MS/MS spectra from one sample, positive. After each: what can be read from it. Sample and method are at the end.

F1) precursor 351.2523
109.101  11 (C8H13+); 121.101  12 (C9H13+); 123.117  20 (C9H15+); 147.117  8 (C11H15+); 149.096  8 (C10H13O+); 149.132  7 (C11H17+); 167.143  20 (C11H19O+); 171.101  11 (C9H15O3+); 177.163  8 (C13H21+); 181.122  13 (C11H17O2+); 185.117  17 (C10H17O3+); 185.132  8 (C14H17+); 187.148  10 (C14H19+); 191.179  10 (C14H23+); 195.174  23 (C13H23O+); 201.127  12; 201.164  32 (C15H21+); 205.159  10 (C14H21O+); 213.127  20; 219.174  10 (C15H23O+); 227.143  9; 229.159  12; 241.195  25 (C18H25+); 255.210  13 (C19H27+ (C2H8O4 lost)); 259.205  9 (C18H27O+ (C3H8O3 lost)); 261.185  23 (C17H25O2+ (C4H10O2 lost)); 273.221  30 (C19H29O+ (C2H6O3 lost)); 283.205  95 (C20H27O+ (CH8O3 lost)); 284.209  21; 301.216  75 (C20H29O2+ (CH6O2 lost)); 302.219  17; 315.231  32 (C21H31O2+ (2 H2O lost)); 319.226  28 (C20H31O3+ (CH4O lost)); 333.242  100 (C21H33O3+ (H2O lost)); 334.246  25; 351.253  68 (C21H35O4+ (precursor))
Assignment: Ion formula C21H35O4+; adduct and structure open. Likely class: Prenol lipids. Confidence 1.00. It comes off at 537 s.

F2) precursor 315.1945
187.111  100 (C13H15O+); 188.115  11; 199.111  5 (C14H15O+); 227.143  6 (C16H19O+ (C4H8O2 lost)); 269.190  13 (C19H25O+ (CH2O2 lost)); 315.195  95 (C20H27O3+ (precursor))
Assignment: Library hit: 1,4a-dimethyl-9-oxo-7-propan-2-yl-3,4,10,10a-tetrahydro-2H-phenanthrene-1-carboxylic acid; C20H26O3; [M+H]+; CC(C)c1ccc2c(c1)C(=O)CC1C(C)(C(=O)O)CCCC21C. Compound class: Lipids and lipid-like molecules / Prenol lipids. It comes off at 547 s.

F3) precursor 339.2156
85.064  4; 95.049  5 (C6H7O+); 119.085  3; 123.117  32 (C9H15+); 127.075  38 (C7H11O2+); 147.117  3; 165.091  4; 165.127  3; 171.101  3; 177.127  4; 183.138  5 (C11H19O2+); 193.122  28 (C12H17O2+); 195.138  44 (C12H19O2+); 196.141  3; 229.158  43 (C16H21O+); 230.162  5; 243.174  14 (C17H23O+ (C2H8O4 lost)); 247.133  4; 247.169  9 (C16H23O2+ (C3H8O3 lost)); 253.159  3; 261.185  62 (C17H25O2+ (C2H6O3 lost)); 262.188  8; 265.179  4 (C16H25O3+ (C3H6O2 lost)); 271.169  58 (C18H23O2+ (CH8O3 lost)); 272.172  7; 275.200  5 (C18H27O2+ (CH2O2 + H2O lost)); 289.179  69 (C18H25O3+ (CH6O2 lost)); 290.183  8; 293.211  8 (C18H29O3+ (CH2O2 lost)); 303.195  33 (C19H27O3+ (2 H2O lost)); 304.198  5; 307.190  10 (C18H27O4+ (CH4O lost)); 321.205  100 (C19H29O4+ (H2O lost)); 322.209  13; 339.216  60 (C19H31O5+ (precursor))
Assignment: Ion formula C19H31O5+; adduct and structure open. Confidence 1.00. It comes off at 554 s.

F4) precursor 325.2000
85.064  6 (C5H9O+); 95.049  8 (C6H7O+); 123.044  13 (C7H7O2+); 123.117  4 (C9H15+); 127.075  58 (C7H11O2+); 151.111  8 (C10H15O+); 155.070  13 (C8H11O3+); 173.081  5 (C8H13O4+); 179.106  34 (C11H15O2+); 181.122  31 (C11H17O2+); 187.148  3; 229.158  24 (C16H21O+ (C2H8O4 lost)); 233.153  5 (C15H21O2+ (C3H8O3 lost)); 247.169  30 (C16H23O2+ (C2H6O3 lost)); 251.164  5 (C15H23O3+ (C3H6O2 lost)); 257.153  37 (C17H21O2+ (CH8O3 lost)); 261.184  15 (C17H25O2+ (CH2O2 + H2O lost)); 275.163  97 (C17H23O3+ (CH6O2 lost)); 279.195  17 (C17H27O3+ (CH2O2 lost)); 289.179  18 (C18H25O3+ (2 H2O lost)); 293.174  24 (C17H25O4+ (CH4O lost)); 307.190  100 (C18H27O4+ (H2O lost))
Assignment: Ion formula C18H29O5+; adduct and structure open. Confidence 1.00. It comes off at 559 s.

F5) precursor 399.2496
57.070  13 (C4H9+); 83.085  22 (C6H11+); 98.984  10 (H4O4P+); 101.096  28 (C6H13O+); 124.999  8 (C2H6O4P+); 143.010  23 (C2H8O5P+); 199.072  100 (C6H16O5P+); 243.099  7 (C8H20O6P+); 299.160  13
Assignment: C18H39O7P, seen as [M+H]+. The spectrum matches Tri(butoxyethyl)phosphate, CCCCOCCOP(=O)(OCCOCCCC)OCCOCCCC (MSI level 2). Compound class: Organic acids and derivatives > Organic phosphoric acids and derivatives. It comes off at 573 s.

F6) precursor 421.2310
146.981  39 (C2H5NaO4P+); 203.044  11 (C6H13NaO4P+); 221.054  18 (C6H15NaO5P+); 321.143  77 (C12H27NaO6P+); 322.146  9; 421.231  100 (C18H39NaO7P+ (precursor))
Assignment: C18H39NaO7P+; most likely C18H39O7P as [M+Na]+. No structure assigned. Likely class: Organic phosphoric acids and derivatives. Confidence 1.00. It comes off at 575 s.
Possible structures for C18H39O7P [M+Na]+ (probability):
  Tri(butoxyethyl)phosphate, CCCCOCCOP(=O)(OCCOCCCC)OCCOCCCC 17%
  none of these 83%

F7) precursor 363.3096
57.034  3; 57.067  6; 57.070  27 (C4H9+); 59.046  6; 59.049  40 (C3H7O+); 69.070  3; 71.085  100 (C5H11+); 83.085  5 (C6H11+); 85.101  4; 89.059  6; 97.101  8 (C7H13+); 101.096  3; 111.116  4; 113.132  6 (C8H17+); 117.091  32 (C6H13O2+); 133.086  5; 195.122  3
Assignment: C20H43O5+; most likely C20H42O5 as [M+H]+. No structure assigned. Likely class: Organooxygen compounds. Confidence 0.99. It comes off at 606 s.
Possible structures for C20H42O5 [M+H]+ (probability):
  CCCCC(CC)COCC(C)OCC(C)OCC(C)OCC(C)O 24%
  CCCCCCCCOCC(C)OCC(C)OCC(C)OCC(C)O 18%
  CCCCC(CC)COC(C)COC(C)COC(C)COC(C)CO 6%
  3,6,9,12-Tetraoxatetracosan-1-ol, CCCCCCCCCCCCOCCOCCOCCOCCO 6%
  2-[2-[2-(2-octoxypropoxy)propoxy]propoxy]propan-1-ol, CCCCCCCCOC(C)COC(C)COC(C)COC(C)CO 5%
  none of these 41%

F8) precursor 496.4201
57.070  23 (C4H9+); 59.050  31 (C3H7O+); 71.085  100 (C5H11+); 73.960  5; 79.062  5; 89.059  53; 97.101  7 (C7H13+); 101.096  10 (C6H13O+); 111.116  11 (C8H15+); 113.132  15 (C8H17+); 117.090  59 (C6H13O2+); 133.085  68; 136.884  6; 175.132  10 (C9H19O3+); 177.112  21; 241.230  6; 243.264  6; 283.174  16 (C12H27O7+); 337.966  6; 367.197  6; 377.382  6
Assignment: C26H58NO7+; most likely C26H54O7 as [M+NH4]+. No structure assigned. Likely class: Organooxygen compounds. Confidence 0.96. It comes off at 636 s.
Possible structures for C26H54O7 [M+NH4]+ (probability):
  3,6,9,12,15,18-Hexaoxadotriacontan-1-ol, CCCCCCCCCCCCCCOCCOCCOCCOCCOCCOCCO 24%
  none of these 76%

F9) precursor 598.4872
57.034  3; 57.067  5; 57.070  21 (C4H9+); 59.047  5; 59.050  33 (C3H7O+); 69.070  3; 71.085  100 (C5H11+); 83.085  4 (C6H11+); 89.059  4; 97.101  10 (C7H13+); 101.095  7 (C6H13O+); 103.075  9 (C5H11O2+); 111.116  6 (C8H15+); 113.132  19 (C8H17+); 115.075  6 (C6H11O2+); 117.090  56 (C6H13O2+); 171.174  6 (C11H23O+); 175.132  5 (C9H19O3+); 233.174  4
Assignment: C31H68NO9+; most likely C31H64O9 as [M+NH4]+. No structure assigned. Likely class: Organooxygen compounds. Confidence 0.95. It comes off at 644 s.

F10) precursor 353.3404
57.070  6 (C4H9+); 69.070  54 (C5H9+); 71.085  10 (C5H11+); 81.069  16 (C6H9+); 83.085  52 (C6H11+); 85.064  8 (C5H9O+); 85.101  6 (C6H13+); 95.085  41 (C7H11+); 97.101  55 (C7H13+); 107.085  5 (C8H11+); 109.101  100 (C8H13+); 110.104  7; 111.116  62 (C8H15+); 121.101  10 (C9H13+); 123.117  79 (C9H15+); 124.120  5; 125.095  4 (C8H13O+); 125.132  20 (C9H17+); 127.111  19 (C8H15O+); 135.116  12 (C10H15+); 137.132  50 (C10H17+); 149.132  29 (C11H17+); 151.148  65 (C11H19+); 152.151  5; 163.148  12 (C12H19+); 165.163  18 (C12H21+); 167.143  4 (C11H19O+); 177.163  13 (C13H21+); 179.179  9 (C13H23+); 191.179  32 (C14H23+); 192.183  5; 193.195  12 (C14H25+); 205.195  7; 207.210  6 (C15H27+); 219.210  4; 233.226  7
Assignment: C23H45O2+; most likely C23H44O2 as [M+H]+. No structure assigned. Confidence 0.90. It comes off at 650 s.

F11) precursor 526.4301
71.086  9 (C5H11+); 85.101  5 (C6H13+); 89.059  74; 107.070  6 (C4H11O3+); 130.086  4; 133.086  100; 151.096  4; 177.112  22; 239.148  4; 283.176  5; 327.200  13 (C14H31O8+)
Assignment: C27H60NO8+; most likely C27H56O8 as [M+NH4]+. No structure assigned. Likely class: Organooxygen compounds. Confidence 0.98. It comes off at 661 s.
Possible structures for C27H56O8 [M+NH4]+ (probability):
  CCCCCCCCCCCCCOCCOCCOCCOCCOCCOCCOCCO 19%
  CCCCCCCCCCCC(C)OCCOCCOCCOCCOCCOCCOCCO (in silico) 10%
  none of these 71%

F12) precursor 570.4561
57.070  4 (C4H9+); 71.085  9 (C5H11+); 85.101  9 (C6H13+); 87.044  5 (C4H7O2+); 89.059  88 (C4H9O2+); 107.070  7 (C4H11O3+); 130.086  3; 133.085  100 (C6H13O3+); 177.112  25 (C8H17O4+); 221.137  3 (C10H21O5+); 283.175  4 (C12H27O7+); 327.200  3 (C14H31O8+); 371.225  6
Assignment: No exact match. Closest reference: Polidocanol, CCCCCCCCCCCCOCCOCCOCCOCCOCCOCCOCCOCCOCCO ([M+NH4]+ 600.4681), shifted by -30.0106 (-CH2O). That gives C29H60O9 ([M+NH4]+). The scaffold is a hypothesis. It comes off at 663 s.

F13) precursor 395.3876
55.054  4 (C4H7+); 57.070  8 (C4H9+); 69.070  59 (C5H9+); 71.085  11 (C5H11+); 81.069  18 (C6H9+); 83.085  53 (C6H11+); 85.065  8 (C5H9O+); 85.101  8 (C6H13+); 95.085  45 (C7H11+); 97.101  64 (C7H13+); 107.085  5 (C8H11+); 109.101  100 (C8H13+); 111.116  74 (C8H15+); 121.101  8 (C9H13+); 123.117  74 (C9H15+); 125.132  27 (C9H17+); 127.111  19 (C8H15O+); 135.116  9 (C10H15+); 137.132  49 (C10H17+); 139.148  6 (C10H19+); 141.127  3 (C9H17O+); 149.132  24 (C11H17+); 151.148  63 (C11H19+); 153.163  4 (C11H21+); 159.117  4; 163.148  10 (C12H19+); 165.163  24 (C12H21+); 177.163  9 (C13H21+); 179.179  9 (C13H23+); 191.179  23 (C14H23+); 193.195  12 (C14H25+); 205.194  4 (C15H25+); 207.212  3; 233.227  8; 235.241  6; 359.372  3
Assignment: Level 3: related to FA 22:1, with +C4H8 (+56.0626 Da). Ion C26H51O2+, neutral C26H50O2. Likely change: C4H8 more (longer chain). The scaffold is a hypothesis. It comes off at 676 s.

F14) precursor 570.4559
57.070  5 (C4H9+); 71.085  12 (C5H11+); 73.065  4; 85.101  10 (C6H13+); 87.044  4; 89.059  93 (C4H9O2+); 107.070  7 (C4H11O3+); 117.090  5 (C6H13O2+); 133.086  100 (C6H13O3+); 151.095  3; 177.112  26 (C8H17O4+); 239.146  3; 327.200  3; 371.225  6
Assignment: C29H64NO9+; most likely C29H60O9 as [M+NH4]+. No structure assigned. Likely class: Organooxygen compounds. Confidence 0.93. It comes off at 678 s.
Possible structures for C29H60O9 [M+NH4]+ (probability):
  CCCCCCCCCCCC(C)OCCOCCOCCOCCOCCOCCOCCOCCO 26%
  CCCCCCCCCCCCCOCCOCCOCCOCCOCCOCCOCCOCCO 14%
  CCCCCCCCCCC(CC)OCCOCCOCCOCCOCCOCCOCCOCCO (in silico) 4%
  CCCCCCC(CCCCCC)OCCOCCOCCOCCOCCOCCOCCOCCO (in silico) 3%
  none of these 53%

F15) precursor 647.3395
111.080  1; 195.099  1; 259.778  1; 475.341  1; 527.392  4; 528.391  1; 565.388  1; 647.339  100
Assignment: Not annotated. It comes off at 688 s.

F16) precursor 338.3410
69.070  13; 71.085  9; 81.070  14 (C6H9+); 83.085  26 (C6H11+); 85.101  8 (C6H13+); 95.085  20 (C7H11+); 97.064  8 (C6H9O+); 97.101  34 (C7H13+); 100.075  13 (C5H10NO+); 109.101  16 (C8H13+); 111.080  10 (C7H11O+); 111.116  22 (C8H15+); 114.091  20 (C6H12NO+); 121.101  15 (C9H13+); 123.116  12 (C9H15+); 125.096  9 (C8H13O+); 125.132  8 (C9H17+); 128.107  17 (C7H14NO+); 135.117  20 (C10H15+); 137.132  6 (C10H17+); 139.111  9 (C9H15O+); 142.122  12 (C8H16NO+); 149.132  20 (C11H17+); 153.127  7 (C10H17O+); 156.138  10 (C9H18NO+); 163.148  12 (C12H19+); 170.154  8 (C10H20NO+); 177.163  9 (C13H21+); 184.169  7 (C11H22NO+); 191.179  7; 198.185  7 (C12H24NO+); 303.304  41 (C22H39+ (H2O + NH3 lost)); 304.307  11; 321.314  38 (C22H41O+ (NH3 lost)); 322.318  10; 338.341  100 (C22H44NO+ (precursor))
Assignment: Lipid FA 22:1 amide (C22H43NO, [M+H]+), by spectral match. Compound class: fatty acid amide. It comes off at 689 s.

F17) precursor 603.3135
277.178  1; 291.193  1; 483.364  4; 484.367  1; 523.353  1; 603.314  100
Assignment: Not annotated. It comes off at 691 s.

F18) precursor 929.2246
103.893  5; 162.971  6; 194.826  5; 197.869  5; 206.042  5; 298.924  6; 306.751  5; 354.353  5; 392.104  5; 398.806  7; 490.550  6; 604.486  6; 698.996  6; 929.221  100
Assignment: Not annotated. It comes off at 790 s.

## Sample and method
Source given for the study: environmental samples
MS platform: LTQ Orbitrap Elite
Material: aerosol
Site: Border Field
Setting: coastal air
Method: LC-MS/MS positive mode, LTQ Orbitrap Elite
Latitude and longitude as deposited: 32.54 N, 117.12 W
Dataset: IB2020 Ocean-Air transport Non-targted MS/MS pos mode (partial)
